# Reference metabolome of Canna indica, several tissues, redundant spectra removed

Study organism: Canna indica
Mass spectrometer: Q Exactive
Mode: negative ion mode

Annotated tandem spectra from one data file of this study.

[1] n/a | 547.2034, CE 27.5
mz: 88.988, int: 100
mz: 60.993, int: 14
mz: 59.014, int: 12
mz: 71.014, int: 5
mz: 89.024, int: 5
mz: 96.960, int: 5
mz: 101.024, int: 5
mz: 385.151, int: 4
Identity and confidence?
Ion formula C24H35O14-; adduct and structure open. Confidence 0.98.
Annotated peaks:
  m/z 385.151 C18H25O9-
  m/z 101.024 C4H5O3-
  m/z 89.024 C3H5O3-
  m/z 88.988 C2HO4-
  m/z 71.014 C3H3O2-
  m/z 60.993 CHO3-
  m/z 59.014 C2H3O2-

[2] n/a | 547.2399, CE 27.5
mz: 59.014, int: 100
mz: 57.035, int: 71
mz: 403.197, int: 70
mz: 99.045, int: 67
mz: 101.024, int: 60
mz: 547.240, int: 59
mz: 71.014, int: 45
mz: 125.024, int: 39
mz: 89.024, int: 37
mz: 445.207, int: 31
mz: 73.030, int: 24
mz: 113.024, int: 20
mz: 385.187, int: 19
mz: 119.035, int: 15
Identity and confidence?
Ion C25H39O13-, likely [M-H]- of C25H40O13; structure open. Class: Saccharolipids. Confidence 0.98.
Annotated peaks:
  m/z 547.240 C25H39O13- (precursor)
  m/z 385.187 C19H29O8-
  m/z 125.024 C6H5O3-
  m/z 119.035 C4H7O4-
  m/z 113.024 C5H5O3-
  m/z 101.024 C4H5O3-
  m/z 99.045 C5H7O2-
  m/z 89.024 C3H5O3-
  m/z 73.030 C3H5O2-
  m/z 71.014 C3H3O2-
  m/z 59.014 C2H3O2-
  m/z 57.035 C3H5O-

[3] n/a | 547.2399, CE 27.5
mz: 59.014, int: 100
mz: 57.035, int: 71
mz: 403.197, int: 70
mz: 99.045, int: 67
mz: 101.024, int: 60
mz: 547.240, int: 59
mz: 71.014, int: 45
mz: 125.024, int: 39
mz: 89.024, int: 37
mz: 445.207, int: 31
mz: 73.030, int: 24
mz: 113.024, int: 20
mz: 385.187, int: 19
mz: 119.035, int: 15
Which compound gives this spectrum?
Ion C25H39O13-, likely [M-H]- of C25H40O13; structure open. Class: Saccharolipids. Confidence 0.98.
Annotated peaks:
  m/z 547.240 C25H39O13- (precursor)
  m/z 385.187 C19H29O8-
  m/z 125.024 C6H5O3-
  m/z 119.035 C4H7O4-
  m/z 113.024 C5H5O3-
  m/z 101.024 C4H5O3-
  m/z 99.045 C5H7O2-
  m/z 89.024 C3H5O3-
  m/z 73.030 C3H5O2-
  m/z 71.014 C3H3O2-
  m/z 59.014 C2H3O2-
  m/z 57.035 C3H5O-

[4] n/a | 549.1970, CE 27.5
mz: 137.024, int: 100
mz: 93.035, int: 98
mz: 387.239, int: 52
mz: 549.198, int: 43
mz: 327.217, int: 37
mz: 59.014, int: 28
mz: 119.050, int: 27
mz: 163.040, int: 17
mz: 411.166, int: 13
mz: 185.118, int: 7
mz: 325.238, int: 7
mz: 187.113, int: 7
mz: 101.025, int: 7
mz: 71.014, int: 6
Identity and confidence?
Ion C27H33O12-, likely [M-H]- of C27H34O12; structure open. Confidence 0.98.
Annotated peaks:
  m/z 549.198 C27H33O12- (precursor)
  m/z 185.118 C10H17O3-
  m/z 163.040 C9H7O3-
  m/z 137.024 C7H5O3-
  m/z 119.050 C8H7O-
  m/z 101.025 C4H5O3-
  m/z 93.035 C6H5O-
  m/z 71.014 C3H3O2-
  m/z 59.014 C2H3O2-

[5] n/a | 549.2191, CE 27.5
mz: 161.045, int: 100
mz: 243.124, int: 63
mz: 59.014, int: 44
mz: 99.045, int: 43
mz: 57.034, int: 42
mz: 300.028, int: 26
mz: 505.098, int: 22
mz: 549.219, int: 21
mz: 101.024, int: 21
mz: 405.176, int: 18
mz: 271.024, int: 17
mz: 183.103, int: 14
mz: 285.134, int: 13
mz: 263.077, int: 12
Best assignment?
Ion C24H37O14-, likely [M-H]- of C24H38O14; structure open. Confidence 0.97.
Annotated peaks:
  m/z 549.219 C24H37O14- (precursor)
  m/z 183.103 C10H15O3-
  m/z 161.045 C6H9O5-
  m/z 101.024 C4H5O3-
  m/z 99.045 C5H7O2-
  m/z 59.014 C2H3O2-
  m/z 57.034 C3H5O-

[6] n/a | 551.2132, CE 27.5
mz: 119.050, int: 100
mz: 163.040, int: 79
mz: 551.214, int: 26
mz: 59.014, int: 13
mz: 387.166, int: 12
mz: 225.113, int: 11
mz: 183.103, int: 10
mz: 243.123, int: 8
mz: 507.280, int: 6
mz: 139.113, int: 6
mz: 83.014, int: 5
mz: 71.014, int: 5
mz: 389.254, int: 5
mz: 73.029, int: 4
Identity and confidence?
Ion C27H35O12-, likely [M-H]- of C27H36O12; structure open. Confidence 0.98.
Annotated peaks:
  m/z 551.214 C27H35O12- (precursor)
  m/z 225.113 C12H17O4-
  m/z 183.103 C10H15O3-
  m/z 163.040 C9H7O3-
  m/z 139.113 C9H15O-
  m/z 119.050 C8H7O-
  m/z 83.014 C4H3O2-
  m/z 73.029 C3H5O2-
  m/z 71.014 C3H3O2-
  m/z 59.014 C2H3O2-

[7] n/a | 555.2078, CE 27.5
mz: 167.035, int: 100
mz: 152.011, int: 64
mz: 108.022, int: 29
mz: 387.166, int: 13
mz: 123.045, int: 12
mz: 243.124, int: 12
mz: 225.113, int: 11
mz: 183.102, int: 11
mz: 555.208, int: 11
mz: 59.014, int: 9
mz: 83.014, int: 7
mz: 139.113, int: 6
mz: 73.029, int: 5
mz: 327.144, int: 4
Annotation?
Ion C26H35O13-, likely [M-H]- of C26H36O13; structure open. Confidence 0.92.
Annotated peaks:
  m/z 555.208 C26H35O13- (precursor)
  m/z 183.102 C10H15O3-
  m/z 167.035 C8H7O4-
  m/z 152.011 C7H4O4-•
  m/z 139.113 C9H15O-
  m/z 123.045 C7H7O2-
  m/z 108.022 C6H4O2-•
  m/z 83.014 C4H3O2-
  m/z 73.029 C3H5O2-
  m/z 59.014 C2H3O2-

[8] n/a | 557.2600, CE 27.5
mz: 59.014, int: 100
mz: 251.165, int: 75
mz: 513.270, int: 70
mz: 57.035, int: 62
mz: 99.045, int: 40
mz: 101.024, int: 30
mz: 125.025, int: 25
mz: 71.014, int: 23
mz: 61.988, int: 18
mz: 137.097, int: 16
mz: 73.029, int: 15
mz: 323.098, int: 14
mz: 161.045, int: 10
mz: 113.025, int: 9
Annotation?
Ion formula C27H41O12-; adduct and structure open. Confidence 1.00.
Annotated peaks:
  m/z 161.045 C6H9O5-
  m/z 137.097 C9H13O-
  m/z 125.025 C6H5O3-
  m/z 113.025 C5H5O3-
  m/z 101.024 C4H5O3-
  m/z 99.045 C5H7O2-
  m/z 73.029 C3H5O2-
  m/z 71.014 C3H3O2-
  m/z 59.014 C2H3O2-
  m/z 57.035 C3H5O-

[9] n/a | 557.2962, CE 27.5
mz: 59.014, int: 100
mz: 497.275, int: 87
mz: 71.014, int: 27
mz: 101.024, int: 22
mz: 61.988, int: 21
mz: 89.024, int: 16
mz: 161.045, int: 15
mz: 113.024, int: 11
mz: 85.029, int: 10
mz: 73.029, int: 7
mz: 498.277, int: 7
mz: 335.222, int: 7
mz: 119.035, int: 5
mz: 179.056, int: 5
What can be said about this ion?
Ion formula C28H45O11-; adduct and structure open. Confidence 0.96.
Annotated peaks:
  m/z 161.045 C6H9O5-
  m/z 119.035 C4H7O4-
  m/z 113.024 C5H5O3-
  m/z 101.024 C4H5O3-
  m/z 89.024 C3H5O3-
  m/z 85.029 C4H5O2-
  m/z 73.029 C3H5O2-
  m/z 71.014 C3H3O2-
  m/z 59.014 C2H3O2-

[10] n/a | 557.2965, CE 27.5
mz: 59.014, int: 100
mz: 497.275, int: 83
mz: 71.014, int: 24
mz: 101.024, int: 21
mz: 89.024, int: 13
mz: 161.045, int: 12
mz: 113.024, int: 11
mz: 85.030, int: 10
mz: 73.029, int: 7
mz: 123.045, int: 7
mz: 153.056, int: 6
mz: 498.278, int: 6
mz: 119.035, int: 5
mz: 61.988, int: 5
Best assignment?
Ion formula C28H45O11-; adduct and structure open. Confidence 1.00.
Annotated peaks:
  m/z 161.045 C6H9O5-
  m/z 153.056 C8H9O3-
  m/z 123.045 C7H7O2-
  m/z 119.035 C4H7O4-
  m/z 113.024 C5H5O3-
  m/z 101.024 C4H5O3-
  m/z 89.024 C3H5O3-
  m/z 85.030 C4H5O2-
  m/z 73.029 C3H5O2-
  m/z 71.014 C3H3O2-
  m/z 59.014 C2H3O2-

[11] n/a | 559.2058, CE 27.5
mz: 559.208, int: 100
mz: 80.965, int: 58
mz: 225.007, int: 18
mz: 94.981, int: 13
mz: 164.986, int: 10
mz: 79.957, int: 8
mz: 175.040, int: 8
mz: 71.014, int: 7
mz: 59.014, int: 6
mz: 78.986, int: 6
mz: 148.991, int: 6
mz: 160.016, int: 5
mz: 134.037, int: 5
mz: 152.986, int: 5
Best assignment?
Ion C22H39O14S-, likely [M-H]- of C22H40O14S; structure open. Confidence 0.92.
Annotated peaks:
  m/z 559.208 C22H39O14S- (precursor)
  m/z 225.007 C6H9O7S-
  m/z 175.040 C10H7O3-
  m/z 164.986 C4H5O5S-
  m/z 152.986 C3H5O5S-
  m/z 148.991 C4H5O4S-
  m/z 94.981 CH3O3S-
  m/z 80.965 HO3S-
  m/z 78.986 CH3O2S-
  m/z 71.014 C3H3O2-
  m/z 59.014 C2H3O2-

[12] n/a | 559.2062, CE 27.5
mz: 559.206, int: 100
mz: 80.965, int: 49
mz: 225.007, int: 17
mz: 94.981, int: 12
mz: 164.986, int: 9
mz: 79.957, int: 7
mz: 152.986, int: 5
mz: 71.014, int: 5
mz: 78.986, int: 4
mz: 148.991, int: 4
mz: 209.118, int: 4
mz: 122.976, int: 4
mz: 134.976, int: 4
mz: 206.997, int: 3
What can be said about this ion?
Ion C22H39O14S-, likely [M-H]- of C22H40O14S; structure open. Confidence 0.93.
Annotated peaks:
  m/z 559.206 C22H39O14S- (precursor)
  m/z 225.007 C6H9O7S-
  m/z 209.118 C12H17O3-
  m/z 206.997 C6H7O6S-
  m/z 164.986 C4H5O5S-
  m/z 152.986 C3H5O5S-
  m/z 148.991 C4H5O4S-
  m/z 134.976 C3H3O4S-
  m/z 122.976 C2H3O4S-
  m/z 94.981 CH3O3S-
  m/z 80.965 HO3S-
  m/z 78.986 CH3O2S-
  m/z 71.014 C3H3O2-

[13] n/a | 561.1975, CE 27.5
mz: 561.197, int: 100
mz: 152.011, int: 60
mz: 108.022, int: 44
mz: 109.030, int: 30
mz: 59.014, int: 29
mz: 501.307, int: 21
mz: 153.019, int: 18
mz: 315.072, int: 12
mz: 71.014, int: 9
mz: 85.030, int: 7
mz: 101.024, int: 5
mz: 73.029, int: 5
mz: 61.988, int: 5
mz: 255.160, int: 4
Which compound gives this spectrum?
Ion C28H33O12-, likely [M-H]- of C28H34O12; structure open. Confidence 0.93.
Annotated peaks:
  m/z 561.197 C28H33O12- (precursor)
  m/z 315.072 C13H15O9-
  m/z 255.160 C14H23O4-
  m/z 153.019 C7H5O4-
  m/z 152.011 C7H4O4-•
  m/z 109.030 C6H5O2-
  m/z 108.022 C6H4O2-•
  m/z 101.024 C4H5O3-
  m/z 85.030 C4H5O2-
  m/z 73.029 C3H5O2-
  m/z 71.014 C3H3O2-
  m/z 59.014 C2H3O2-

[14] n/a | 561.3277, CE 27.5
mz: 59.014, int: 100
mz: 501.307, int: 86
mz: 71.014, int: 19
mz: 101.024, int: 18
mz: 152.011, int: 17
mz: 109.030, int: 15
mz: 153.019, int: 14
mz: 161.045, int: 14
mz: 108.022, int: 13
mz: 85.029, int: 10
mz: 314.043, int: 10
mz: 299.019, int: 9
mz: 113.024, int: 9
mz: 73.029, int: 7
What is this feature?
Ion formula C28H49O11-; adduct and structure open. Confidence 0.97.
Annotated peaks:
  m/z 161.045 C6H9O5-
  m/z 153.019 C7H5O4-
  m/z 152.011 C7H4O4-•
  m/z 113.024 C5H5O3-
  m/z 109.030 C6H5O2-
  m/z 108.022 C6H4O2-•
  m/z 101.024 C4H5O3-
  m/z 85.029 C4H5O2-
  m/z 73.029 C3H5O2-
  m/z 71.014 C3H3O2-
  m/z 59.014 C2H3O2-

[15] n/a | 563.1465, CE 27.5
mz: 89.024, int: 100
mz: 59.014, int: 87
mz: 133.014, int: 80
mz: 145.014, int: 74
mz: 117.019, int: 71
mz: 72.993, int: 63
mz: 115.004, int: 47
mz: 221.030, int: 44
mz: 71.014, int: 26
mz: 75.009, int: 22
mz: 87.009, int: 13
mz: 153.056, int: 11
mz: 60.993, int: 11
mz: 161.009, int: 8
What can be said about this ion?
Ion C19H31O19-, likely [M-H]- of C19H32O19; structure open. Confidence 0.98.
Annotated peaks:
  m/z 221.030 C7H9O8-
  m/z 161.009 C5H5O6-
  m/z 153.056 C8H9O3-
  m/z 145.014 C5H5O5-
  m/z 133.014 C4H5O5-
  m/z 117.019 C4H5O4-
  m/z 115.004 C4H3O4-
  m/z 89.024 C3H5O3-
  m/z 87.009 C3H3O3-
  m/z 75.009 C2H3O3-
  m/z 72.993 C2HO3-
  m/z 71.014 C3H3O2-
  m/z 60.993 CHO3-
  m/z 59.014 C2H3O2-

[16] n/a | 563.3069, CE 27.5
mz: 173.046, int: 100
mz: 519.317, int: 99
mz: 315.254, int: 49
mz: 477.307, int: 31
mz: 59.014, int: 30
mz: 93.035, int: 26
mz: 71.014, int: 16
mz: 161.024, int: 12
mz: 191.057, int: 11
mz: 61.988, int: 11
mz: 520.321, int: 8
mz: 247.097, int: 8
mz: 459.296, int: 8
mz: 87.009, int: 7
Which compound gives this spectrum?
Ion formula C27H47O12-; adduct and structure open. Confidence 0.98.
Annotated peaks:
  m/z 191.057 C7H11O6-
  m/z 173.046 C7H9O5-
  m/z 161.024 C9H5O3-
  m/z 93.035 C6H5O-
  m/z 87.009 C3H3O3-
  m/z 71.014 C3H3O2-
  m/z 59.014 C2H3O2-

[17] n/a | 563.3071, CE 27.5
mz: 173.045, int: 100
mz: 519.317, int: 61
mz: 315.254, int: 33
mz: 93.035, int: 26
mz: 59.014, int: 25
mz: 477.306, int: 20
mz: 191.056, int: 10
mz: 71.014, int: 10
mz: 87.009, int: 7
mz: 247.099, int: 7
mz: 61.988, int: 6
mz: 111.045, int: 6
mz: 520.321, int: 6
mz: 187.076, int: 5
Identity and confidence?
Ion C27H47O12-, likely [M-H]- of C27H48O12; structure open. Confidence 0.98.
Annotated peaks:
  m/z 247.099 C14H15O4-
  m/z 191.056 C7H11O6-
  m/z 187.076 C12H11O2-
  m/z 173.045 C7H9O5-
  m/z 111.045 C6H7O2-
  m/z 93.035 C6H5O-
  m/z 87.009 C3H3O3-
  m/z 71.014 C3H3O2-
  m/z 59.014 C2H3O2-

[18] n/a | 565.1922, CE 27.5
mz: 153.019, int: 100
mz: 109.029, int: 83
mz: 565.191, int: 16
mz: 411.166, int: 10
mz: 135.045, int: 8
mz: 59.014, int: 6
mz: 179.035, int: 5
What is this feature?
Ion C27H33O13-, likely [M-H]- of C27H34O13; structure open. Confidence 0.96.
Annotated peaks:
  m/z 565.191 C27H33O13- (precursor)
  m/z 179.035 C9H7O4-
  m/z 153.019 C7H5O4-
  m/z 135.045 C8H7O2-
  m/z 109.029 C6H5O2-
  m/z 59.014 C2H3O2-

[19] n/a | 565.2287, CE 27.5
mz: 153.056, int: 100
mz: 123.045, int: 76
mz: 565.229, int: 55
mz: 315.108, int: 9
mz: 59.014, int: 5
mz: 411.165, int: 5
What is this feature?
Ion C28H37O12-, likely [M-H]- of C28H38O12; structure open. Confidence 0.91.
Annotated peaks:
  m/z 565.229 C28H37O12- (precursor)
  m/z 153.056 C8H9O3-
  m/z 123.045 C7H7O2-
  m/z 59.014 C2H3O2-

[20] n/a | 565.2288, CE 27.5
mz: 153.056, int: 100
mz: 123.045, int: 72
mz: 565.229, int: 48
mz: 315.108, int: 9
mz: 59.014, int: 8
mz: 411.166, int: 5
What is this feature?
Ion C28H37O12-, likely [M-H]- of C28H38O12; structure open. Confidence 0.91.
Annotated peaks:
  m/z 565.229 C28H37O12- (precursor)
  m/z 153.056 C8H9O3-
  m/z 123.045 C7H7O2-
  m/z 59.014 C2H3O2-

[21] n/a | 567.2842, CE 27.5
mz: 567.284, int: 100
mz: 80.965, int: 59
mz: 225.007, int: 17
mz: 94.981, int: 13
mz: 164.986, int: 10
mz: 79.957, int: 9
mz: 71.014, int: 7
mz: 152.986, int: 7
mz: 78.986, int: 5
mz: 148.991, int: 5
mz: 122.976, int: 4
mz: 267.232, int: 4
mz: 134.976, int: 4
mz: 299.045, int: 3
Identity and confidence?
Ion C26H47O11S-, likely [M-H]- of C26H48O11S; structure open. Class: Glycerolipids. Confidence 0.93.
Annotated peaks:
  m/z 567.284 C26H47O11S- (precursor)
  m/z 299.045 C9H15O9S-
  m/z 164.986 C4H5O5S-
  m/z 152.986 C3H5O5S-
  m/z 148.991 C4H5O4S-
  m/z 134.976 C3H3O4S-
  m/z 122.976 C2H3O4S-
  m/z 94.981 CH3O3S-
  m/z 80.965 HO3S-
  m/z 78.986 CH3O2S-
  m/z 71.014 C3H3O2-

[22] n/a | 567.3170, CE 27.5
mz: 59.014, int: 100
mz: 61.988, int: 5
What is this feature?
Ion formula C30H47O10-; adduct and structure open. Class: Prenol lipids. Confidence 0.96.
Structure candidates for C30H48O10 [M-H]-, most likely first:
  15,16-Di-O-acetyldarutoside, CC(=O)OCC(OC(C)=O)C1(C)C=C2CCC3C(C)(C)C(OC4OC(CO)C(O)C(O)C4O)CCC3(C)C2CC1, p=0.21
  not listed, p=0.79
Annotated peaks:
  m/z 59.014 C2H3O2-

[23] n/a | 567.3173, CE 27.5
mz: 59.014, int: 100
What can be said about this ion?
Ion formula C30H47O10-; adduct and structure open. Class: Prenol lipids. Confidence 0.96.
Structure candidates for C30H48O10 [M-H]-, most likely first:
  15,16-Di-O-acetyldarutoside, CC(=O)OCC(OC(C)=O)C1(C)C=C2CCC3C(C)(C)C(OC4OC(CO)C(O)C(O)C4O)CCC3(C)C2CC1, p=0.21
  not listed, p=0.79
Annotated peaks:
  m/z 59.014 C2H3O2-

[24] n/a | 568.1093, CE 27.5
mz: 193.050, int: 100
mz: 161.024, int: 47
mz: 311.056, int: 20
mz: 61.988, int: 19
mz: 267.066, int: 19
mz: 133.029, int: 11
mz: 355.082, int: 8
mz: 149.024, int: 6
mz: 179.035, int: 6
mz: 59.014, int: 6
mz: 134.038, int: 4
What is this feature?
Formula only (level 4): ion C20H19FN7O12-; adduct uncertain.
Annotated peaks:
  m/z 355.082 C12H12FN6O6-
  m/z 311.056 C10H8FN6O5-
  m/z 267.066 C9H8FN6O3-
  m/z 149.024 C8H5O3-
  m/z 134.038 C3H5FN3O2-
  m/z 59.014 C2H3O2-

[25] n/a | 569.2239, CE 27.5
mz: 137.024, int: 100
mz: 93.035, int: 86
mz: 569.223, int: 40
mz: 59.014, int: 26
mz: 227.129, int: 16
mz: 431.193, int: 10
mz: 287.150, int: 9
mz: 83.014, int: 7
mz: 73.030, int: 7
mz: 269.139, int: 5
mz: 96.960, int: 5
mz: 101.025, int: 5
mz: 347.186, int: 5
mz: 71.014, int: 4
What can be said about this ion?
Ion C27H37O13-, likely [M-H]- of C27H38O13; structure open. Confidence 0.98.
Annotated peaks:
  m/z 569.223 C27H37O13- (precursor)
  m/z 431.193 C20H31O10-
  m/z 287.150 C14H23O6-
  m/z 227.129 C12H19O4-
  m/z 137.024 C7H5O3-
  m/z 101.025 C4H5O3-
  m/z 93.035 C6H5O-
  m/z 83.014 C4H3O2-
  m/z 73.030 C3H5O2-
  m/z 71.014 C3H3O2-
  m/z 59.014 C2H3O2-

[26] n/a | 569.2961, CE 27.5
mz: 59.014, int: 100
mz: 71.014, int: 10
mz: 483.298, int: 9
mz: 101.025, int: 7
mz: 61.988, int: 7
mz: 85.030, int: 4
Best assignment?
[M-H]- of C29H46O11; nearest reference C=C1C(OC2OC(CO)C(O)C(O)C2O)CC2C(C)(C)C(O)CCC2(C)C1CCC(C)=CCOC(=O)CC(=O)O, or a close isomer. Class: Lipids and lipid-like molecules > Prenol lipids.
Annotated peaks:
  m/z 483.298 C26H43O8-
  m/z 101.025 C4H5O3-
  m/z 85.030 C4H5O2-
  m/z 71.014 C3H3O2-
  m/z 59.014 C2H3O2-

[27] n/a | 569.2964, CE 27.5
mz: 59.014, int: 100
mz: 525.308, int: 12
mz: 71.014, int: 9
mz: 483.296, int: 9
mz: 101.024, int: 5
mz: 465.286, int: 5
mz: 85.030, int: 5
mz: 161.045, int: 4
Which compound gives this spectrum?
[M-H]- of C29H46O11; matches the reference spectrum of C=C1C(OC2OC(CO)C(O)C(O)C2O)CC2C(C)(C)C(O)CCC2(C)C1CCC(C)=CCOC(=O)CC(=O)O. Regioisomers cannot be ruled out by MS2. Compound class: Prenol lipids.
Annotated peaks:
  m/z 525.308 C28H45O9-
  m/z 465.286 C26H41O7-
  m/z 101.024 C4H5O3-
  m/z 85.030 C4H5O2-
  m/z 71.014 C3H3O2-
  m/z 59.014 C2H3O2-

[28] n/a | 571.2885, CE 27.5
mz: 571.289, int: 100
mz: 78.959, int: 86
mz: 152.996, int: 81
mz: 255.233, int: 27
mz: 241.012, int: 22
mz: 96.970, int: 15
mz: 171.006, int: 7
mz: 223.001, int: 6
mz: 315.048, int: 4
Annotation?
lysophosphatidylinositol; LPI 16:0; C25H49O12P; [M-H]-.
Annotated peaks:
  m/z 571.289 C25H48O12P- (precursor)
  m/z 241.012 C6H10O8P-
  m/z 171.006 C3H8O6P-
  m/z 152.996 C3H6O5P-
  m/z 96.970 H2O4P-
  m/z 78.959 O3P-

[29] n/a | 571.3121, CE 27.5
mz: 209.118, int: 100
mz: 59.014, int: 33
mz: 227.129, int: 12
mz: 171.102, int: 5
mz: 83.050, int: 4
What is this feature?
Ion formula C29H47O11-; adduct and structure open. Confidence 0.97.
Annotated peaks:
  m/z 209.118 C12H17O3-
  m/z 171.102 C9H15O3-
  m/z 83.050 C5H7O-
  m/z 59.014 C2H3O2-

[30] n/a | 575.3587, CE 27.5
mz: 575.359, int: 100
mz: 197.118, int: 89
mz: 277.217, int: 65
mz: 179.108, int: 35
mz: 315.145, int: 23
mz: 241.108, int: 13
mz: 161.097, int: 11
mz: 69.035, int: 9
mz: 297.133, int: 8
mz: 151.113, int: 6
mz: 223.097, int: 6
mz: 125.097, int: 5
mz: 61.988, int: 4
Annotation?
Ion C33H51O8-, likely [M-H]- of C33H52O8; structure open. Class: Glycerolipids. Confidence 0.97.
Annotated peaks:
  m/z 575.359 C33H51O8- (precursor)
  m/z 241.108 C12H17O5-
  m/z 197.118 C11H17O3-
  m/z 179.108 C11H15O2-
  m/z 161.097 C11H13O-
  m/z 151.113 C10H15O-
  m/z 125.097 C8H13O-
  m/z 69.035 C4H5O-
